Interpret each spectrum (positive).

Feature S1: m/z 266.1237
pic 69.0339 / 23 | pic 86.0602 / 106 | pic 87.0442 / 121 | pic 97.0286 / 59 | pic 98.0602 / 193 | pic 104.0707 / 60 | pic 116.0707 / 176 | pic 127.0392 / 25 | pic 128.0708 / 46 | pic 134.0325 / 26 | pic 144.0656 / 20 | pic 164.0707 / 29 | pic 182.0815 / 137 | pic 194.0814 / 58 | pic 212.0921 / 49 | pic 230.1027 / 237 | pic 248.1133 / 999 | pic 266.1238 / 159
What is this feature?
Likely formula C10H19NO7 ([M+H]+, ion C10H20NO7+). Confidence 1.00. Observed at 0.3 min.
Structure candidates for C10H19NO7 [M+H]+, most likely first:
  1-[(3-carboxypropyl)amino]-1-deoxy-fructofuranose, O=C(O)CCCNCC1(O)OC(CO)C(O)C1O, p=30%
  O=C(O)CCCNCC1(O)OCC(O)C(O)C1O, p=9%
  O=C(O)CCCNC1C(O)OC(CO)C(O)C1O, p=6%
  O=C(O)CCCNCC(=O)C(O)C(O)C(O)CO, p=4%
  O=C(O)CCCNCC1OC(O)(CO)C(O)C1O, p=3%
  not listed, p=48%
Peak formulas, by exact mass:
  m/z 266.1238 C10H20NO7+ (precursor)
  m/z 248.1133 C10H18NO6+ (H2O lost)
  m/z 230.1027 C10H16NO5+ (2 H2O lost)
  m/z 212.0921 C10H14NO4+ (3 H2O lost)
  m/z 194.0814 C10H12NO3+ (H8O4 lost)
  m/z 182.0815 C9H12NO3+ (CH8O4 lost)
  m/z 128.0708 C6H10NO2+
  m/z 116.0707 C5H10NO2+
  m/z 104.0707 C4H10NO2+
  m/z 98.0602 C5H8NO+
  m/z 97.0286 C5H5O2+
  m/z 87.0442 C4H7O2+
  m/z 86.0602 C4H8NO+

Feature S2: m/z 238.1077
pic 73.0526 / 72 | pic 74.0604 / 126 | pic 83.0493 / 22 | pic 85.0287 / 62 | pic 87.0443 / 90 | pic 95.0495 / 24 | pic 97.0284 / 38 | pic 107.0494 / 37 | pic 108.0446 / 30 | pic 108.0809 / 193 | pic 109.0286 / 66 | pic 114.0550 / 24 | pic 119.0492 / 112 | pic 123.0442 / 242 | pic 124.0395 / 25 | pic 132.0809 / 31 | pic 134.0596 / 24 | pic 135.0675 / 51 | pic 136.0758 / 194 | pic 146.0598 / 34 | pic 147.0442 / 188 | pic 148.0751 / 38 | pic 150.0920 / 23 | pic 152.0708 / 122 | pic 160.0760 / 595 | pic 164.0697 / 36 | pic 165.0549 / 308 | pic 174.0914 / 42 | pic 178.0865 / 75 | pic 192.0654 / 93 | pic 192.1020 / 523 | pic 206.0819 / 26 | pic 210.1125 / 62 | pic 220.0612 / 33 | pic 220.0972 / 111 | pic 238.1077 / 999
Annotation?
Likely formula C12H15NO4 ([M+H]+, ion C12H16NO4+). Class: Carboxylic acids and derivatives. Confidence 0.77. Observed at 0.4 min.
Structure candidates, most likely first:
  3-(4-hydroxyphenyl)-2-(2-oxopropylamino)propanoic acid, CC(=O)CNC(Cc1ccc(O)cc1)C(=O)O as [M+H]+, p=24%
  O=C(O)C(Cc1ccc(O)cc1)NCC(O)CO as [M+H-H2O]+, p=3%
  not listed, p=73%
Peak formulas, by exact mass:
  m/z 238.1077 C12H16NO4+ (precursor)
  m/z 220.0972 C12H14NO3+ (H2O lost)
  m/z 210.1125 C11H16NO3+ (CO lost)
  m/z 206.0819 C11H12NO3+ (CH4O lost)
  m/z 192.1020 C11H14NO2+ (CH2O2 lost)
  m/z 192.0654 C10H10NO3+ (C2H6O lost)
  m/z 178.0865 C10H12NO2+ (C2H4O2 lost)
  m/z 174.0914 C11H12NO+ (CH2O2 + H2O lost)
  m/z 165.0549 C9H9O3+ (C3H7NO lost)
  m/z 160.0760 C10H10NO+ (C2H6O3 lost)
  m/z 152.0708 C8H10NO2+ (C4H6O2 lost)
  m/z 148.0751 C9H10NO+ (C3H6O3 lost)
  m/z 147.0442 C9H7O2+ (C3H9NO2 lost)
  m/z 146.0598 C9H8NO+ (C3H8O3 lost)
  m/z 136.0758 C8H10NO+
  m/z 132.0809 C9H10N+
  m/z 124.0395 C6H6NO2+
  m/z 123.0442 C7H7O2+
  m/z 119.0492 C8H7O+
  m/z 114.0550 C5H8NO2+
  m/z 109.0286 C6H5O2+
  m/z 108.0809 C7H10N+
  m/z 108.0446 C6H6NO+
  m/z 107.0494 C7H7O+
  m/z 97.0284 C5H5O2+
  m/z 87.0443 C4H7O2+
  m/z 85.0287 C4H5O2+
  m/z 74.0604 C3H8NO+

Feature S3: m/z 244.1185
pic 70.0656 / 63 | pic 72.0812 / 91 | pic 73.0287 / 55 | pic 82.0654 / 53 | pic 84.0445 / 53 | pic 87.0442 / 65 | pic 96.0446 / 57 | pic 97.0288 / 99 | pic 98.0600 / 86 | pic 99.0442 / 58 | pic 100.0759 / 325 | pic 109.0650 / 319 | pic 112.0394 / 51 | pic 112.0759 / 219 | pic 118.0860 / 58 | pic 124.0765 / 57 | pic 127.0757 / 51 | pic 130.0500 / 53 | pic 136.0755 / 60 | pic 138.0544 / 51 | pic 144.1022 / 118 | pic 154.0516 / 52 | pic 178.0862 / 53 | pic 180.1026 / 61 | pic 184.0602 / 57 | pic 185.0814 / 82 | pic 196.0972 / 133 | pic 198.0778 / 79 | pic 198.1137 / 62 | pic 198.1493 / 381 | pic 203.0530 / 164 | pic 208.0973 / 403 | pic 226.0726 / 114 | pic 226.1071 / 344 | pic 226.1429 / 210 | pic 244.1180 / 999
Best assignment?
Composition C11H18NO5+; not identified further. Confidence 0.95. Observed at 0.5 min.
Peak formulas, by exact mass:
  m/z 244.1180 C11H18NO5+ (precursor)
  m/z 226.1071 C11H16NO4+ (H2O lost)
  m/z 208.0973 C11H14NO3+ (2 H2O lost)
  m/z 198.1137 C10H16NO3+ (CH2O2 lost)
  m/z 196.0972 C10H14NO3+ (CH4O2 lost)
  m/z 185.0814 C9H13O4+ (C2H5NO lost)
  m/z 184.0602 C8H10NO4+ (C3H8O lost)
  m/z 180.1026 C10H14NO2+ (CH2O2 + H2O lost)
  m/z 178.0862 C10H12NO2+ (CH6O3 lost)
  m/z 144.1022 C7H14NO2+
  m/z 138.0544 C7H8NO2+
  m/z 136.0755 C8H10NO+
  m/z 130.0500 C5H8NO3+
  m/z 127.0757 C7H11O2+
  m/z 124.0765 C7H10NO+
  m/z 118.0860 C5H12NO2+
  m/z 112.0759 C6H10NO+
  m/z 112.0394 C5H6NO2+
  m/z 109.0650 C7H9O+
  m/z 100.0759 C5H10NO+
  m/z 99.0442 C5H7O2+
  m/z 98.0600 C5H8NO+
  m/z 97.0288 C5H5O2+
  m/z 96.0446 C5H6NO+
  m/z 87.0442 C4H7O2+
  m/z 84.0445 C4H6NO+
  m/z 82.0654 C5H8N+
  m/z 73.0287 C3H5O2+
  m/z 72.0812 C4H10N+
  m/z 70.0656 C4H8N+

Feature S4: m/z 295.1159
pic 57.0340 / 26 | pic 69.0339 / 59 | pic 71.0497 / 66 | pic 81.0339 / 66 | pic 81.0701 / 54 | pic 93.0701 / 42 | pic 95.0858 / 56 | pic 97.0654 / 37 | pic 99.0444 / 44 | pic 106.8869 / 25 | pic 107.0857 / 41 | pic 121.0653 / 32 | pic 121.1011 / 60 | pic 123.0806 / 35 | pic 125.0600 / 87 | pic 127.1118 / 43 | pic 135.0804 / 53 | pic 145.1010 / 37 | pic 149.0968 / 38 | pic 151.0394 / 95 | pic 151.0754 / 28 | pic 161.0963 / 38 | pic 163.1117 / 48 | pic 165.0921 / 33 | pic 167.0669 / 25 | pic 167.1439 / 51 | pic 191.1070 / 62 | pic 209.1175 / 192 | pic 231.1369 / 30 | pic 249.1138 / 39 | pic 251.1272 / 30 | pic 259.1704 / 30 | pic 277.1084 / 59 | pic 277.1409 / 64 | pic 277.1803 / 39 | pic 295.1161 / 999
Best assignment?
Composition C13H20NaO6+; not identified further. Another ion of the same compound would help confirm this. Confidence 0.94. Observed at 2.3 min.
Peak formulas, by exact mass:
  m/z 295.1161 C13H20NaO6+ (precursor)
  m/z 209.1175 C12H17O3+ (CH3NaO3 lost)
  m/z 191.1070 C12H15O2+
  m/z 167.1439 C11H19O+
  m/z 165.0921 C10H13O2+
  m/z 163.1117 C11H15O+
  m/z 161.0963 C11H13O+
  m/z 151.0754 C9H11O2+
  m/z 151.0394 C8H7O3+
  m/z 149.0968 C10H13O+
  m/z 145.1010 C11H13+
  m/z 135.0804 C9H11O+
  m/z 127.1118 C8H15O+
  m/z 125.0600 C7H9O2+
  m/z 123.0806 C8H11O+
  m/z 121.1011 C9H13+
  m/z 121.0653 C8H9O+
  m/z 107.0857 C8H11+
  m/z 99.0444 C5H7O2+
  m/z 97.0654 C6H9O+
  m/z 95.0858 C7H11+
  m/z 93.0701 C7H9+
  m/z 81.0701 C6H9+
  m/z 81.0339 C5H5O+
  m/z 71.0497 C4H7O+
  m/z 69.0339 C4H5O+
  m/z 57.0340 C3H5O+

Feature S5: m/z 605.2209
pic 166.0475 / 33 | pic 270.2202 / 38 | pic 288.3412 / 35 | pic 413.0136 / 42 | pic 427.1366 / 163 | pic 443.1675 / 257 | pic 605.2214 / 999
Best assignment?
Composition C28H38NaO13+; not identified further. Confidence 0.94. Observed at 2.4 min.
Structure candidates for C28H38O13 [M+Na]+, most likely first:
  Tortoside B (Manglieside E), COc1cc(C2OCC(Cc3cc(OC)c(OC4OC(CO)C(O)C(O)C4O)c(OC)c3)C2CO)cc(OC)c1O, p=42%
  COc1cc(C2OCC(Cc3ccc(OC)c(OC4OC(CO)C(O)C(O)C4O)c3OC)C2CO)cc(OC)c1O, p=7%
  not listed, p=51%
Peak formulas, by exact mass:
  m/z 605.2214 C28H38NaO13+ (precursor)
  m/z 443.1675 C22H28NaO8+
  m/z 427.1366 C21H24NaO8+

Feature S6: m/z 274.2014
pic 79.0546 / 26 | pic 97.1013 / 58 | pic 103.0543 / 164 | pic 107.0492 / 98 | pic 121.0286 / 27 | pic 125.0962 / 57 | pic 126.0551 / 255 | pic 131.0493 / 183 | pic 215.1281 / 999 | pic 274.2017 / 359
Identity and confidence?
Composition C14H28NO4+; not identified further. Confidence 1.00. Observed at 2.5 min.
Peak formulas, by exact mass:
  m/z 274.2017 C14H28NO4+ (precursor)
  m/z 215.1281 C11H19O4+ (C3H9N lost)
  m/z 131.0493 C9H7O+
  m/z 126.0551 C6H8NO2+
  m/z 125.0962 C8H13O+
  m/z 107.0492 C7H7O+
  m/z 103.0543 C8H7+
  m/z 97.1013 C7H13+

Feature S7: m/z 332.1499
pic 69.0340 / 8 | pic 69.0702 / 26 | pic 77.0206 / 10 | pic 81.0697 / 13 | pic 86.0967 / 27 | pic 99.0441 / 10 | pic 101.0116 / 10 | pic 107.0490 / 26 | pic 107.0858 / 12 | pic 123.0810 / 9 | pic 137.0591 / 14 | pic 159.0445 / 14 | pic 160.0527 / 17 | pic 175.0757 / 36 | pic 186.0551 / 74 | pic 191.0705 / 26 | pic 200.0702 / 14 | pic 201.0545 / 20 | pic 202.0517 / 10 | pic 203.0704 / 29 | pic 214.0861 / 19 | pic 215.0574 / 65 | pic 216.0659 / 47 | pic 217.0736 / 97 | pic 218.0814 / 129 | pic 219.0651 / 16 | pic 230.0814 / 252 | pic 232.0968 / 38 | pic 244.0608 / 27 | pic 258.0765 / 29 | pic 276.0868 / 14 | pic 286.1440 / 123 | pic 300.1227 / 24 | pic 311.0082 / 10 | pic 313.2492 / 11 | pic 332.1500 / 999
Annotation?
Likely formula C18H21NO5 ([M+H]+, ion C18H22NO5+). Confidence 0.84. Observed at 3.4 min.
Peak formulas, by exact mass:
  m/z 332.1500 C18H22NO5+ (precursor)
  m/z 300.1227 C17H18NO4+ (CH4O lost)
  m/z 286.1440 C17H20NO3+ (CH2O2 lost)
  m/z 276.0868 C14H14NO5+ (C4H8 lost)
  m/z 258.0765 C14H12NO4+ (C4H10O lost)
  m/z 244.0608 C13H10NO4+ (C5H12O lost)
  m/z 232.0968 C13H14NO3+
  m/z 230.0814 C13H12NO3+
  m/z 219.0651 C12H11O4+
  m/z 218.0814 C12H12NO3+
  m/z 217.0736 C12H11NO3+•
  m/z 216.0659 C12H10NO3+
  m/z 215.0574 C12H9NO3+•
  m/z 214.0861 C13H12NO2+
  m/z 203.0704 C12H11O3+
  m/z 201.0545 C12H9O3+
  m/z 200.0702 C12H10NO2+
  m/z 191.0705 C11H11O3+
  m/z 186.0551 C11H8NO2+
  m/z 175.0757 C11H11O2+
  m/z 159.0445 C10H7O2+
  m/z 137.0591 C8H9O2+
  m/z 107.0858 C8H11+
  m/z 107.0490 C7H7O+
  m/z 86.0967 C5H12N+
  m/z 81.0697 C6H9+
  m/z 69.0702 C5H9+

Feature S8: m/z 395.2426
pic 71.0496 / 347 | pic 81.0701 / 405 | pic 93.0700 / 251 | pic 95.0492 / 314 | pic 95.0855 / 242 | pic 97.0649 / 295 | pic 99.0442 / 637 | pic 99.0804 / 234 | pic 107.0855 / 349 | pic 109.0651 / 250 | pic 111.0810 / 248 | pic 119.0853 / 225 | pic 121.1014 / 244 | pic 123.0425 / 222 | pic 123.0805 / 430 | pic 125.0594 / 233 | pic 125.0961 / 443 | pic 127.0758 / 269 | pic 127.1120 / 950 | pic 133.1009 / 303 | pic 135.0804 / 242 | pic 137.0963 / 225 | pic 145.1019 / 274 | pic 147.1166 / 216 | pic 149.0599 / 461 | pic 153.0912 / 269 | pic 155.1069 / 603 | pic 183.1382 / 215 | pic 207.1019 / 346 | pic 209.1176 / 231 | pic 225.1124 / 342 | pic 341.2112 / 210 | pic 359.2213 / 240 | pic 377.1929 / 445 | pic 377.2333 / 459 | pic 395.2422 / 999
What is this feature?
Best ion formula, uncertain: C22H35O6+. Another ion of the same compound would help confirm this. Confidence 0.62. Observed at 3.6 min.
Peak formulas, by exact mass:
  m/z 395.2422 C22H35O6+ (precursor)
  m/z 377.2333 C22H33O5+ (H2O lost)
  m/z 359.2213 C22H31O4+ (2 H2O lost)
  m/z 341.2112 C22H29O3+ (3 H2O lost)
  m/z 225.1124 C12H17O4+
  m/z 209.1176 C12H17O3+
  m/z 207.1019 C12H15O3+
  m/z 183.1382 C11H19O2+
  m/z 155.1069 C9H15O2+
  m/z 153.0912 C9H13O2+
  m/z 149.0599 C9H9O2+
  m/z 147.1166 C11H15+
  m/z 145.1019 C11H13+
  m/z 137.0963 C9H13O+
  m/z 135.0804 C9H11O+
  m/z 133.1009 C10H13+
  m/z 127.1120 C8H15O+
  m/z 127.0758 C7H11O2+
  m/z 125.0961 C8H13O+
  m/z 125.0594 C7H9O2+
  m/z 123.0805 C8H11O+
  m/z 121.1014 C9H13+
  m/z 119.0853 C9H11+
  m/z 111.0810 C7H11O+
  m/z 109.0651 C7H9O+
  m/z 107.0855 C8H11+
  m/z 99.0804 C6H11O+
  m/z 99.0442 C5H7O2+
  m/z 97.0649 C6H9O+
  m/z 95.0855 C7H11+
  m/z 95.0492 C6H7O+
  m/z 93.0700 C7H9+
  m/z 81.0701 C6H9+
  m/z 71.0496 C4H7O+

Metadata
Source: Homo sapiens
MS platform: Q Exactive
Study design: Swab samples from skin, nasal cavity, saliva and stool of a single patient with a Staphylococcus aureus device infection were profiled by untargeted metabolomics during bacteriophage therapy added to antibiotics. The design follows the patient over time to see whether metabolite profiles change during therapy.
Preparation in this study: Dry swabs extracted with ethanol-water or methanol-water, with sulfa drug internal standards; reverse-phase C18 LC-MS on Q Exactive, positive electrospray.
Sample metadata: method: C18 reverse phase, positive ESI, Q Exactive; clinical group: Staphylococcus aureus device infection; treatment: bacteriophage therapy with antibiotics; time: day 31; extract: ethanol-water (1:1); material: skin swab
Title: Bacteriophage
